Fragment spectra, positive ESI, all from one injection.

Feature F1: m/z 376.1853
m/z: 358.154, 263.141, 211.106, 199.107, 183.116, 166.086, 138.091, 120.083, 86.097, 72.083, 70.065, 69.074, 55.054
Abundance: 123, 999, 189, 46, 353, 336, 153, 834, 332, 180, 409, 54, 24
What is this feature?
C19H26N3O5+; most likely C19H25N3O5 as [M+H]+. No structure assigned. Class: Polypeptides. Estimated probability 0.91. RT 12.9 min.
Assigned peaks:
- 358.154: C19H22N2O5+•
- 263.141: C14H19N2O3+
- 183.116: C14H15+
- 166.086: C9H12NO2+
- 138.091: C8H12NO+
- 86.097: C5H12N+
- 70.065: C4H8N+
Candidates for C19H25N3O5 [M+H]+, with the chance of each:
- CC(=O)NC(C)C(=O)N1CCCC1C(=O)NC(Cc1ccccc1)C(=O)O (in silico), p=0.16
- not listed, p=0.84

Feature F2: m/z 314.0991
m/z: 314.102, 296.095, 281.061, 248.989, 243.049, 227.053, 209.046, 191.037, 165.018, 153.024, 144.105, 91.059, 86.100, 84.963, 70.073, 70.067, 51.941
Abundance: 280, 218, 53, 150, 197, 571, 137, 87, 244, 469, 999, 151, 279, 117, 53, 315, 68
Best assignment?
Not annotated. RT 13.1 min.

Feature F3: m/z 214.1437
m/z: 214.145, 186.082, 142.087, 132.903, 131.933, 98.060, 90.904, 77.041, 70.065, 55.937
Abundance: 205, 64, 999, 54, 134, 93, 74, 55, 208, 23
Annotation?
C11H20NO3+; most likely C11H19NO3 as [M+H]+. No structure assigned. Estimated probability 0.91. RT 13.2 min.
Assigned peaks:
- 214.145: precursor
- 142.087: C7H12NO2+
- 98.060: C5H8NO+
- 70.065: C4H8N+
Candidates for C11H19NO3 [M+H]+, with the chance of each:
- 4-methyl-6-(2-oxobutyl)piperidine-2-carboxylic acid, CCC(=O)CC1CC(C)CC(C(=O)O)N1, p=0.11
- not listed, p=0.89

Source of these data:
Source given for the study: vinegar
Mass spectrometer: Agilent 5977B,  TripleTOF5600
Material: commercial vinegar
Study: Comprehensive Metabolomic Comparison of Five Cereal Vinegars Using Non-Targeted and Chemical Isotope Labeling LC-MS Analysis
